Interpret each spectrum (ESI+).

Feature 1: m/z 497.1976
++++ (> 50 %): 138.0549 [C7H8NO2+], 204.0867 [C8H14NO5+ HexNAc oxonium] | +++ (15–50 %): 126.0549 [C6H8NO2+], 168.0655 [C8H10NO3+], 186.0760 [C8H12NO4+] | ++ (4–15 %): 144.0655 [C6H10NO3+], 84.0445 [C4H6NO+], 276.1072 [C11H18NO7+ from *C1C(CO)OC(O)C(NC(C)=O)C1OC(C)C(=O)O], 98.0599 [C5H8NO+]
Call: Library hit: (NAG)(NAM)-None; C19H32N2O13; [M+H]+; CC(=O)NC1C(OC2C(CO)OC(O)C(NC(C)=O)C2OC(C)C(=O)O)OC(CO)C(O)C1O. Regioisomers cannot be ruled out by MS2. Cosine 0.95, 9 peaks. Retention time: 0.4 min.

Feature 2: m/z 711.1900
++++ (> 50 %): 127.0389 [C6H7O3+], 139.0389 [C7H7O3+] | +++ (15–50 %): 163.0390 [C9H7O3+], 185.0809 [C9H13O4+], 123.0439 [C7H7O2+], 247.0600 [C13H11O5+], 291.0857 [C15H15O6+], 271.0593 [C15H11O5+], 135.0440 [C8H7O2+], 287.0544 [C15H11O6+], 289.0704 [C15H13O6+], 409.0916 [C22H17O8+], 275.0549 [C14H11O6+] | ++ (4–15 %): 301.0699 [C16H13O6+], 151.0390 [C8H7O3+], 283.0595 [C16H11O5+], 259.0595 [C14H11O5+], 165.0544 [C9H9O3+]
Call: Likely formula C35H34O16 ([M+H]+, ion C35H35O16+). Retention time: 1.5 min.
Structure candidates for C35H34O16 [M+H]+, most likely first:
  Oc1cc(O)c2c(c1)OC(c1ccc(O)c(O)c1)C(OC1OCC(O)C(O)C1O)C2c1c(O)cc(O)c2c1OC(c1ccc(O)c(O)c1)C(O)C2 (in silico) (0.16)
  Oc1cc(O)c2c(c1)OC(c1ccc(O)c(O)c1)C(O)C2c1c(OC2OCC(O)C(O)C2O)cc(O)c2c1OC(c1ccc(O)c(O)c1)C(O)C2 (0.06)
  none of these (0.78)

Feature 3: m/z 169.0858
++++ (> 50 %): 123.0804 [C8H11O+], 95.0855 [C7H11+] | +++ (15–50 %): 151.0754 [C9H11O2+], 109.0648 [C7H9O+], 141.0545, 109.0284 [C6H5O2+], 169.0859 [precursor], 81.0700 [C6H9+], 105.0698 [C8H9+], 79.0544 [C6H7+] | ++ (4–15 %): 111.0440 [C6H7O2+], 125.0597 [C7H9O2+], 97.0648 [C6H9O+], 133.0646 [C9H9O+], 67.0545 [C5H7+], 141.0909 [C8H13O2+], 95.0492 [C6H7O+], 124.0839
Call: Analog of Terrein (CCCC1CC(=O)C(=O)C1=O); mass difference +14.0157, +CH2. That gives C9H12O3 ([M+H]+). The link is tentative. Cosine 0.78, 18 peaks. Retention time: 1.3 min.

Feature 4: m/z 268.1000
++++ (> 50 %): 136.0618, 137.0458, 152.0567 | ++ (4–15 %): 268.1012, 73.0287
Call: Unknown. Retention time: 0.4 min.

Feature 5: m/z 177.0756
++++ (> 50 %): 97.0648 [C6H9O+], 141.0546 [C7H9O3+], 141.0909, 113.0597 [C6H9O2+] | +++ (15–50 %): 109.0284 [C6H5O2+], 117.0546 [C5H9O3+], 127.0389 [C6H7O3+] | ++ (4–15 %): 99.0440 [C5H7O2+], 103.0390 [C4H7O3+], 123.0804, 85.0285 [C4H5O2+], 95.0855, 128.9506, 81.0700 [C6H9+], 81.0336 [C5H5O+], 146.9613
Call: Likely formula C7H12O5 ([M+H]+, ion C7H13O5+). Retention time: 0.7 min.
Structure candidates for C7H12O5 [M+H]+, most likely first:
  3-Hydroxy-5-methoxy-3-methyl-5-oxopentanoic acid, COC(=O)CC(C)(O)CC(=O)O (0.32)
  none of these (0.68)

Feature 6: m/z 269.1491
++++ (> 50 %): 269.1489 [precursor] | +++ (15–50 %): 169.0973 [C8H13N2O2+], 69.0451 [C3H5N2+] | ++ (4–15 %): 252.1220 [C13H18NO4+], 101.0597 [C5H9O2+], 84.0809 [C5H10N+], 70.0655 [C4H8N+], 121.0649 [C8H9O+], 55.0548 [C4H7+], 251.1385 [C13H19N2O3+], 73.0287 [C3H5O2+], 141.0659 [C6H9N2O2+], 82.0654 [C5H8N+], 162.0915 [C10H12NO+] | + (≤ 4 %): 209.1287 [C11H17N2O2+], 153.0414 [C7H7NO3+•], 207.1131 [C11H15N2O2+], 83.0493 [C5H7O+]
Call: Likely formula C13H20N2O4 ([M+H]+, ion C13H21N2O4+). Retention time: 0.5 min.

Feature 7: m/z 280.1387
++++ (> 50 %): 262.1282 [C11H20NO6+], 216.1232 [C10H18NO4+] | +++ (15–50 %): 244.1178 [C11H18NO5+], 72.0810 [C4H10N+], 118.0862 [C5H12NO2+], 130.0862 [C6H12NO2+], 84.0809 [C5H10N+] | ++ (4–15 %): 234.1336 [C10H20NO5+], 198.1123 [C10H16NO3+], 97.0284 [C5H5O2+], 127.0390, 196.0968 [C10H14NO3+], 280.1381 [precursor], 85.0285 [C4H5O2+], 86.0965 [C5H12N+], 263.1313, 102.0913 [C5H12NO+], 251.0435
Call: Level 3: related to the [M+H]+ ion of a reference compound, CC(C)(C)C(N)C(=O)OCC(=O)C(O)C(O)C(O)CO, with -CH2 (-14.0157 Da). Ion C11H22NO7+, neutral C11H21NO7. The formula is firmer than the structure. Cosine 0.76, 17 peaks. Retention time: 0.3 min.

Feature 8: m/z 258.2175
++++ (> 50 %): 258.2174 [precursor], 100.0757 [C5H10NO+] | +++ (15–50 %): 114.0915 [C6H12NO+], 128.1071 [C7H14NO+], 84.0809 [C5H10N+], 86.0966 [C5H12N+] | ++ (4–15 %): 86.0602 [C4H8NO+], 70.0655 [C4H8N+], 142.1228 [C8H16NO+], 130.0864 [C6H12NO2+], 72.0810 [C4H10N+], 241.1907 [C13H25N2O2+], 240.1593, 116.0706 [C5H10NO2+], 101.0599 [C5H9O2+] | + (≤ 4 %): 142.0862 [C7H12NO2+]
Call: Tentative composition C13H28N3O2+. Retention time: 0.5 min.

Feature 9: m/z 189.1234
++++ (> 50 %): 86.0965 [C5H12N+], 132.1019 [C6H14NO2+] | +++ (15–50 %): 143.1179 [C7H15N2O+] | ++ (4–15 %): 146.0600, 75.0555, 125.0597 [C7H9O2+], 100.0756 [C5H10NO+], 69.0701, 81.0700 [C6H9+], 162.0548, 93.0699 [C7H9+], 111.0805 [C7H11O+]
Call: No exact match. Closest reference: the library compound, CCC(=O)NC(CC(C)C)C(=O)O ([M+H]+ 188.1281), shifted by +0.9952 (+N -CH). That gives C8H16N2O3 ([M+H]+). The link is tentative. Retention time: 0.6 min.

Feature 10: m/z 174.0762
++++ (> 50 %): 128.0705 [C6H10NO2+] | +++ (15–50 %): 72.0810 [C4H10N+], 87.0441 [C4H7O2+], 174.0761 [precursor], 104.0706 [C4H10NO2+], 71.0606, 116.0706 [C5H10NO2+], 82.0652 [C5H8N+] | ++ (4–15 %): 128.1069, 57.0452, 86.0965 [C5H12N+], 156.0655 [C7H10NO3+], 101.0596 [C5H9O2+], 70.0654 [C4H8N+], 114.0549 [C5H8NO2+], 86.0601 [C4H8NO+], 100.0757 [C5H10NO+], 118.0862 [C5H12NO2+]
Call: Likely formula C7H11NO4 ([M+H]+, ion C7H12NO4+). Retention time: 0.4 min.
Structure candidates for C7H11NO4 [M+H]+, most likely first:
  CC(=O)C(=O)NCCCC(=O)O (in silico) (0.13)
  2,6-Piperidinedicarboxylic acid, O=C(O)C1CCCC(C(=O)O)N1 (0.05)
  none of these (0.82)

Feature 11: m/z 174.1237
++++ (> 50 %): 174.1238 [precursor] | +++ (15–50 %): 87.0441 [C4H7O2+], 71.0606 [C3H7N2+] | ++ (4–15 %): 57.0452 [C2H5N2+], 104.0705 [C4H10NO2+], 101.0597 [C5H9O2+], 86.0965 [C5H12N+], 72.0810 [C4H10N+], 118.0862 [C5H12NO2+], 143.0814 [C6H11N2O2+], 129.1022 [C6H13N2O+], 128.0706 [C6H10NO2+], 115.0753 [C6H11O2+], 100.0757 [C5H10NO+], 139.0754, 86.0601 [C4H8NO+] | + (≤ 4 %): 111.0804, 97.0648 [C6H9O+]
Call: Likely formula C7H15N3O2 ([M+H]+, ion C7H16N3O2+). Likely class: Carboxylic acids and derivatives. Retention time: 0.4 min.
Structure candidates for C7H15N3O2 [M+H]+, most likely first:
  CN=C(NC)NCCCC(=O)O (in silico) (0.22)
  none of these (0.78)

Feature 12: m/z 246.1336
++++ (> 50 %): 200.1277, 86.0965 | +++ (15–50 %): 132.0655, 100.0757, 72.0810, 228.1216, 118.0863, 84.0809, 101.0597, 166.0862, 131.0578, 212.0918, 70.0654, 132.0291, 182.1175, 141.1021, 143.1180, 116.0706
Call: No confident match or formula. Retention time: 0.4 min.

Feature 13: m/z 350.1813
++++ (> 50 %): 266.1383 [C14H20NO4+], 314.1588 [C15H24NO6+], 218.0660 [C8H12NO6+], 332.1698 [C15H26NO7+] | +++ (15–50 %): 84.0809 [C5H10N+], 185.0808 [C9H13O4+], 70.0654 [C4H8N+], 187.0857, 172.0606 [C7H10NO4+], 188.1279 [C9H18NO3+], 142.1229 [C8H16NO+], 200.0551, 122.0598 [C7H8NO+], 86.0964 [C5H12N+], 186.0843, 116.0705 [C5H10NO2+], 170.0811 [C8H12NO3+], 85.0286 [C4H5O2+]
Call: Likely formula C15H27NO8 ([M+H]+, ion C15H28NO8+). Retention time: 1.5 min.

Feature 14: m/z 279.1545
++++ (> 50 %): 84.0809 [C5H10N+], 128.0706 [C6H10NO2+] | +++ (15–50 %): 130.0863 [C6H12NO2+], 225.1236 [C11H17N2O3+], 279.1546 [precursor], 81.0336 [C5H5O+], 147.1128 [C6H15N2O2+], 243.1339 [C11H19N2O4+] | ++ (4–15 %): 164.1069 [C10H14NO+], 86.0966 [C5H12N+], 98.0601 [C5H8NO+], 261.1442 [C11H21N2O5+], 98.9753, 158.0635, 96.0443 [C5H6NO+], 82.0651 [C5H8N+], 244.1173 [C11H18NO5+], 208.0972 [C11H14NO3+]
Call: Likely formula C11H22N2O6 ([M+H]+, ion C11H23N2O6+). Retention time: 0.2 min.
Structure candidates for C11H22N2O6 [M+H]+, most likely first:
  NC(CCCCNCC(=O)C(O)C(O)CO)C(=O)O (0.40)
  NC(CCCCNCC1(O)OCC(O)C1O)C(=O)O (0.23)
  none of these (0.37)

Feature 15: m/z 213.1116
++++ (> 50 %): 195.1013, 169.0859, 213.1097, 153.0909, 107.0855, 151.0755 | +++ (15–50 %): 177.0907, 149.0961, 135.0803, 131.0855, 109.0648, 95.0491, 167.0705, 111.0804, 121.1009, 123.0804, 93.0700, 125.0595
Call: Unknown. Retention time: 1.1 min.

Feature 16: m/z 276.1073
++++ (> 50 %): 138.0549 [C7H8NO2+] | +++ (15–50 %): 126.0549 [C6H8NO2+], 230.1385, 258.1331, 144.0654 [C6H10NO3+], 86.0964 [C5H12N+], 168.0655 [C8H10NO3+] | ++ (4–15 %): 84.0445 [C4H6NO+], 186.0759 [C8H12NO4+], 132.1018 [C6H14NO2+], 88.0393 [C3H6NO2+], 84.0808 [C5H10N+], 112.0756 [C6H10NO+], 212.1280, 97.0283 [C5H5O2+], 70.0654 [C4H8N+], 98.0600 [C5H8NO+], 96.0443 [C5H6NO+]
Call: Composition C11H18NO7+; not identified further. Retention time: 0.4 min.
Structure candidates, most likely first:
  CC(O)=NC1C2OCC(O2)C(O)C1OC(C)C(=O)O as [M+H]+ (0.18)
  N-Acetylmuramic Acid, CC(=O)NC1C(O)OC(CO)C(O)C1OC(C)C(=O)O as [M+H-H2O]+ (0.16)
  none of these (0.66)

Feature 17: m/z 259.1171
++++ (> 50 %): 139.0754 [C8H11O2+], 167.0704 [C9H11O3+], 259.1170 [precursor] | +++ (15–50 %): 143.1067 [C8H15O2+], 93.0699 [C7H9+], 121.0648 [C8H9O+], 111.0804 [C7H11O+] | ++ (4–15 %): 86.0965, 125.0960 [C8H13O+], 95.0493 [C6H7O+], 86.0601, 99.0441 [C5H7O2+], 84.0809, 241.1077 [C12H17O5+], 185.0808 [C9H13O4+], 57.0340 [C3H5O+], 129.0545 [C6H9O3+], 242.1752
Call: Best formula C12H18O6 as [M+H]+; not identified further. Retention time: 1.5 min.

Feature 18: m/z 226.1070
++++ (> 50 %): 226.1075 [precursor] | +++ (15–50 %): 126.0549 [C6H8NO2+] | ++ (4–15 %): 101.0597 [C5H9O2+], 208.0966 [C11H14NO3+], 82.0652 [C5H8N+], 55.0547 [C4H7+], 127.0389 [C6H7O3+] | + (≤ 4 %): 83.0493 [C5H7O+], 166.0859 [C9H12NO2+], 203.0216, 100.0757 [C5H10NO+], 207.1149, 84.0808 [C5H10N+], 70.0655 [C4H8N+], 152.0709 [C8H10NO2+], 138.0916 [C8H12NO+], 109.0650 [C7H9O+], 81.0336 [C5H5O+]
Call: Likely formula C11H15NO4 ([M+H]+, ion C11H16NO4+). Retention time: 0.7 min.
Structure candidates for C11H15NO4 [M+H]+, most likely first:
  5-(3-hydroxy-2-methyl-4-oxo-1-pyridinyl)pentanoic acid, Cc1c(O)c(=O)ccn1CCCCC(=O)O (0.17)
  Cc1cc(O)cc(=O)n1CCCCC(=O)O (in silico) (0.06)
  none of these (0.77)

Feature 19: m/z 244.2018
++++ (> 50 %): 100.0756 [C5H10NO+], 244.2017 [precursor] | +++ (15–50 %): 198.1236, 114.0913 [C6H12NO+], 84.0808 [C5H10N+] | ++ (4–15 %): 128.1069 [C7H14NO+], 180.1133, 227.1752 [C12H23N2O2+], 113.0345 [C4H5N2O2+], 70.0654 [C4H8N+], 116.0705 [C5H10NO2+], 132.0654
Call: Likely formula C12H25N3O2 ([M+H]+, ion C12H26N3O2+). Retention time: 0.4 min.
Structure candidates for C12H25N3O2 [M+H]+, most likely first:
  CCC(=O)NCCCCNCCCNC(C)=O (in silico) (0.17)
  CCC(=O)NCCCNCCCCNC(C)=O (in silico) (0.04)
  none of these (0.79)

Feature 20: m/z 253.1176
++++ (> 50 %): 253.1165 [precursor] | +++ (15–50 %): 139.0503 [C6H7N2O2+], 84.0809 [C5H10N+], 97.0649 [C6H9O+] | ++ (4–15 %): 87.0442 [C4H7O2+], 121.0648 [C8H9O+], 148.1122 [C10H14N+], 152.0707 [C8H10NO2+], 69.0702 [C5H9+], 153.1015 [C8H13N2O+], 120.0807 [C8H10N+], 101.0599 [C5H9O2+], 70.0654 [C4H8N+], 86.0965 [C5H12N+], 73.0651 [C4H9O+], 235.1073 [C12H15N2O3+], 137.0452, 235.1431
Call: Likely formula C12H16N2O4 ([M+H]+, ion C12H17N2O4+). Retention time: 0.5 min.

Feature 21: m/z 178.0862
++++ (> 50 %): 178.0862 [precursor], 160.0757 [C10H10NO+] | +++ (15–50 %): 73.0286 [C3H5O2+] | ++ (4–15 %): 147.0440 [C9H7O2+], 132.0807 [C9H10N+], 134.0964 [C9H12N+], 119.0491 [C8H7O+], 133.1010, 161.0798, 119.0855 [C9H11+] | + (≤ 4 %): 117.0572, 161.0939, 91.0542 [C7H7+], 137.0962, 105.0699 [C8H9+]
Call: Likely formula C10H11NO2 ([M+H]+, ion C10H12NO2+). Retention time: 1.6 min.
Structure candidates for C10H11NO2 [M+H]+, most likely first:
  CN1CC23CC1C=CC2=CC(=O)O3 (0.06)
  3-(methylaminomethyl)-3H-2-benzofuran-1-one, CNCC1OC(=O)c2ccccc21 (0.06)
  none of these (0.88)

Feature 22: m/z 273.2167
++++ (> 50 %): 86.0965 [C5H12N+] | +++ (15–50 %): 84.0809 [C5H10N+], 142.0863 [C7H12NO2+], 273.2156 [precursor] | ++ (4–15 %): 159.1128 [C7H15N2O2+], 98.0964 [C6H12N+], 103.1229 [C5H15N2+], 239.0918, 100.0757 [C5H10NO+], 221.0805, 193.0857, 255.2061 [C14H27N2O2+], 70.0655 [C4H8N+], 172.0607, 111.0441 [C6H7O2+], 123.0437 [C7H7O2+]
Call: Likely formula C14H28N2O3 ([M+H]+, ion C14H29N2O3+). Retention time: 1.1 min.

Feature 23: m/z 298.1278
++++ (> 50 %): 234.1124 [C13H16NO3+], 280.1176 [C14H18NO5+], 262.1071 [C14H16NO4+], 120.0808 [C8H10N+] | +++ (15–50 %): 87.0441 [C4H7O2+], 132.0808 [C9H10N+], 152.0567, 166.0865 [C9H12NO2+], 84.0809 [C5H10N+], 166.0725, 252.1226 [C13H18NO4+], 162.0915 [C10H12NO+], 298.1296 [precursor], 131.0579, 70.0655 [C4H8N+], 144.0808 [C10H10N+], 91.0542 [C7H7+], 216.1023 [C13H14NO2+]
Call: Likely formula C14H19NO6 ([M+H]+, ion C14H20NO6+). Likely class: Carboxylic acids and derivatives. Retention time: 0.5 min.
Structure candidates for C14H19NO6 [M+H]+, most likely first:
  O=C(O)C(Cc1ccccc1)NCC1(O)OCC(O)C1O (0.24)
  O=C(O)C(Cc1ccccc1)NCC(=O)C(O)C(O)CO (0.19)
  none of these (0.57)

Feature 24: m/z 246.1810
++++ (> 50 %): 72.0810 [C4H10N+], 246.1810 [precursor], 86.0965 [C5H12N+], 84.0808 [C5H10N+] | +++ (15–50 %): 229.1545 [C11H21N2O3+], 113.0345 [C4H5N2O2+], 148.0604, 70.0654 [C4H8N+], 200.1282 [C10H18NO3+], 112.1120 [C7H14N+], 130.0864 [C6H12NO2+], 116.0705 [C5H10NO2+] | ++ (4–15 %): 84.0445 [C4H6NO+], 172.0968 [C8H14NO3+], 183.1126 [C9H15N2O2+], 228.1240, 133.0605 [C4H9N2O3+], 229.1190
Call: Likely formula C11H23N3O3 ([M+H]+, ion C11H24N3O3+). Retention time: 0.3 min.
Structure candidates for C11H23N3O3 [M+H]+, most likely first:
  N8-succinylspermidine, NCCCNCCCCNC(=O)CCC(=O)O (0.45)
  none of these (0.55)

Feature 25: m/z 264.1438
++++ (> 50 %): 200.1280 [C10H18NO3+], 246.1335 [C11H20NO5+] | +++ (15–50 %): 228.1230 [C11H18NO4+], 218.1388 [C10H20NO4+], 86.0965 [C5H12N+], 182.1175 [C10H16NO2+], 131.0577, 132.1018 [C6H14NO2+] | ++ (4–15 %): 128.1069 [C7H14NO+], 122.0712, 264.1440 [precursor], 174.1125, 88.0393, 98.0964 [C6H12N+], 201.1316, 247.1367, 210.1124 [C11H16NO3+], 87.0315
Call: Level 3: related to the [M+H]+ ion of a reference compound, CC(C)(C)C(N)C(=O)OCC(=O)C(O)C(O)C(O)CO, with -CH2O (-30.0106 Da). Formula C11H21NO6, [M+H]+. Treat the relationship as a lead only. Retention time: 0.4 min.

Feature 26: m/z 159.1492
++++ (> 50 %): 86.0965 [C5H12N+ from *CCCCCN], 142.1227 [C8H16NO+] | +++ (15–50 %): 159.1492 [precursor] | ++ (4–15 %): 86.0601 [C4H8NO+ from *CNC(=O)CC], 103.1229 [C5H15N2+ from *NCCCCCN], 57.0339 [C3H5O+], 142.0863, 101.0597, 113.9636
Call: [M+H]+ of C3:0 Cadaverine (C8H18N2O); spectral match. CCC(=O)NCCCCCN. Retention time: 0.4 min.

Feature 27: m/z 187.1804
++++ (> 50 %): 86.0965 [C5H12N+], 187.1804 [precursor] | +++ (15–50 %): 170.1539 [C10H20NO+], 146.0600, 142.0321, 101.0596 | ++ (4–15 %): 123.0803, 81.0700 [C6H9+], 100.0756 [C5H10NO+], 103.1229 [C5H15N2+], 141.0909, 171.0651, 85.0648 [C5H9O+], 109.0646, 95.0855 [C7H11+], 57.0703 [C4H9+], 151.0753, 169.0853
Call: Likely formula C10H22N2O ([M+H]+, ion C10H23N2O+). Retention time: 1.0 min.

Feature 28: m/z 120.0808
++++ (> 50 %): 120.0808 [precursor] | +++ (15–50 %): 103.0543 [C8H7+] | ++ (4–15 %): 93.0699 [C7H9+], 91.0543 [C7H7+], 95.0492 | + (≤ 4 %): 56.9652, 104.0575
Call: Composition C8H10N+; not identified further. Co-elutes with scan 23, which gives this ion as a fragment: possibly formed in the source. Retention time: 0.5 min.

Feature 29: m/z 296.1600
++++ (> 50 %): 191.1178 [C11H15N2O+] | +++ (15–50 %): 254.1497 [C12H20N3O3+], 86.0965 [C5H12N+] | ++ (4–15 %): 136.0756 [C8H10NO+], 296.1634 [precursor], 84.0808 [C5H10N+], 195.1130 [C10H15N2O2+], 149.1074 [C9H13N2+], 141.0660 [C6H9N2O2+], 120.0808 [C8H10N+], 192.1212, 236.1392 [C12H18N3O2+]
Call: Tentative composition C14H22N3O4+. Retention time: 1.3 min.

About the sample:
Source given for the study: environmental samples
Mass spectrometer: Q Exactive
Preparation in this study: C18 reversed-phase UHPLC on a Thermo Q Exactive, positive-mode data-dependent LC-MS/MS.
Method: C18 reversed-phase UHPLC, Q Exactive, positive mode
Project: EMP 500 Metabolomics
